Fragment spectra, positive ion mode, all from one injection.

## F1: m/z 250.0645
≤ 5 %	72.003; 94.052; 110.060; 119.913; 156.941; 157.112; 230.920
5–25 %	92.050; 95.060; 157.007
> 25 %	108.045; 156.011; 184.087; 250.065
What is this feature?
C11H11N3O2S, seen as [M+H]+. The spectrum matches Sulfapyridine, Nc1ccc(S(=O)(=O)Nc2ccccn2)cc1 (MSI level 2). Class: Benzenoids / Benzene and substituted derivatives. Observed at 4.1 min.

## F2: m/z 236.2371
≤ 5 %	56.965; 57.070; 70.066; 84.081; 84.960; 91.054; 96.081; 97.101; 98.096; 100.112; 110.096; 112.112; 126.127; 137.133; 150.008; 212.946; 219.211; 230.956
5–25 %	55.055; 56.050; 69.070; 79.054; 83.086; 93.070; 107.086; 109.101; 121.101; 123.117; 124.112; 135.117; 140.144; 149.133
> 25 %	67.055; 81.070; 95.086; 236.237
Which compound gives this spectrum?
Assigned ions: 121.101 C9H13+, 95.086 C7H11+, 81.070 C6H9+, 67.055 C5H7+. Ion formula C16H30N+; adduct and structure open. Observed at 4.4 min.

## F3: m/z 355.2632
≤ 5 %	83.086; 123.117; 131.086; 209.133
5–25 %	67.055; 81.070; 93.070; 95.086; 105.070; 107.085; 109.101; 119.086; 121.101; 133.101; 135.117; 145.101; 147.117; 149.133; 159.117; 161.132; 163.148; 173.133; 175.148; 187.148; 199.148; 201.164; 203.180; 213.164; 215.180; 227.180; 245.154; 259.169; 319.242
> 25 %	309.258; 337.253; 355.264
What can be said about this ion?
Ion formula C24H35O2+; adduct and structure open. Possibly formed in the source. Observed at 4.5 min.

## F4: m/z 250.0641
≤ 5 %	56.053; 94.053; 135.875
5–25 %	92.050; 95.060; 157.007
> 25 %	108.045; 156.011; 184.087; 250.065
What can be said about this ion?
Putatively Sulfapyridine (C11H11N3O2S, [M+H]+): Nc1ccc(S(=O)(=O)Nc2ccccn2)cc1. Observed at 4.6 min.

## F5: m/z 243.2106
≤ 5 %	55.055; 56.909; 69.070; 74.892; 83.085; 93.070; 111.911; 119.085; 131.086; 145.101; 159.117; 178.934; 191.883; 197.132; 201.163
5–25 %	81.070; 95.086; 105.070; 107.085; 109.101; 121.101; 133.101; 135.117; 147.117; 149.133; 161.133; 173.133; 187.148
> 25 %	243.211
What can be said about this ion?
Main product ions: 147.117 C11H15+, 95.086 C7H11+. Ion formula C18H27+; adduct and structure open. Observed at 4.6 min.

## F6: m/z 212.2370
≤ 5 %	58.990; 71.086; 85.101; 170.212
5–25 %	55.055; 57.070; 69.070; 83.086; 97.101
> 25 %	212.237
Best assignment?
Fragments: 97.101 C7H13+, 83.086 C6H11+, 71.086 C5H11+, 69.070 C5H9+, 57.070 C4H9+, 55.055 C4H7+. Ion formula C14H30N+; adduct and structure open. Observed at 4.8 min.

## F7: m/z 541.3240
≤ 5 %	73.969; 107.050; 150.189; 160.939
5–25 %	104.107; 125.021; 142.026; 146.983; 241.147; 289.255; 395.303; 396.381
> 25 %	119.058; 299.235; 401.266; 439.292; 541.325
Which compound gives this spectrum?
Unassigned. Observed at 4.8 min.

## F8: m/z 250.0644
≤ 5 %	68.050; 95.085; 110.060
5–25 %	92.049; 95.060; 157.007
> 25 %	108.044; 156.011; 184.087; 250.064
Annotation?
[M+H]+, C11H11N3O2S, Nc1ccc(S(=O)(=O)Nc2ccccn2)cc1, Sulfapyridine [level 2]. Belongs to Benzene and substituted derivatives. Observed at 4.8 min.

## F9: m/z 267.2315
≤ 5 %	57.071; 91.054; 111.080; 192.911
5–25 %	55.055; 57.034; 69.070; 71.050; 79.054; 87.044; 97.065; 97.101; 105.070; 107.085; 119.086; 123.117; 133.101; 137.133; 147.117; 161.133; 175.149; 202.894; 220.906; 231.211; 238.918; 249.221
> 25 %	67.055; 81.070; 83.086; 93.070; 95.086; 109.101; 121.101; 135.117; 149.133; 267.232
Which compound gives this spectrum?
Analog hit: FA 20:2 | [M+H]+ | delta -42.0470 | -C3H6. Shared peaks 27, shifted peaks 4. Likely C17H30O2, observed as [M+H]+. Suggests C3H6 fewer (shorter chain). The formula is firmer than the structure. Observed at 5.1 min.

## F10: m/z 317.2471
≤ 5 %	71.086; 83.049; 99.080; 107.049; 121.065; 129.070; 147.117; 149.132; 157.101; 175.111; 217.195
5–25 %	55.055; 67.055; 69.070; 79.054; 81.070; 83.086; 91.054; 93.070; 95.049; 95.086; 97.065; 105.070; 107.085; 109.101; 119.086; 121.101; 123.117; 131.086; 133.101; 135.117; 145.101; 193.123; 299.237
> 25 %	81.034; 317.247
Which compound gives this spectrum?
Ion formula C21H33O2+; adduct and structure open. Observed at 5.1 min.
Ranked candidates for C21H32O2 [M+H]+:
- CCCCCC(=O)C=CC=CCCCCCCCc1ccco1 (in silico), p=11%
- other, p=89%

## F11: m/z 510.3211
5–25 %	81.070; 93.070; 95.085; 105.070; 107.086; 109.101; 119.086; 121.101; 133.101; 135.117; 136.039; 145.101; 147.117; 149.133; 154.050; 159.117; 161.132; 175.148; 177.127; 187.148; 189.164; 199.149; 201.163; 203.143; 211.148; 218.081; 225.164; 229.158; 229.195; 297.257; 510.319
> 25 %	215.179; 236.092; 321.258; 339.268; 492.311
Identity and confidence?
Ion formula probably C31H44NO5+. Observed at 5.2 min.
Ranked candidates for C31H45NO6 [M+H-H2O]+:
- CC(CCC(=O)Nc1ccc(O)c(C(=O)O)c1)C1CCC2C3CCC4CC(O)CCC4(C)C3CC(O)C12C (in silico), p=20%
- other, p=80%

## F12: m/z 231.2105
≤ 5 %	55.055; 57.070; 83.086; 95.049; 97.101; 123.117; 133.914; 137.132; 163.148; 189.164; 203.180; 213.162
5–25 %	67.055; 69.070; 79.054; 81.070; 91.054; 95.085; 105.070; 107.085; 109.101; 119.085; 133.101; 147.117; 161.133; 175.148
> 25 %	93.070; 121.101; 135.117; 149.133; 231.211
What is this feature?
Assigned ions: 135.117 C10H15+, 121.101 C9H13+. Ion formula C17H27+; adduct and structure open. Observed at 5.6 min.
Ranked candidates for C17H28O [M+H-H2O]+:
- OC1(C2CCC3CCCCC3C2)C2CCCCC21, p=11%
- 8-(cyclohepten-1-yl)spiro[4.5]decan-8-ol, OC1(C2=CCCCCC2)CCC2(CCCC2)CC1, p=5%
- di(cycloocten-1-yl)methanol, OC(C1=CCCCCCC1)C1=CCCCCCC1, p=4%
- other, p=80%

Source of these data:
Source: Homo sapiens
Mass spectrometer: Q Exactive
Sample metadata: time: 14 days after diet start; treatment: Rox diet; clinical group: rheumatoid arthritis; material: feces
Title: Pilot Data - Human Rheumatoid arthritis
Tags: blood serum, blood plasma, fecal, human, metabolomics
MassIVE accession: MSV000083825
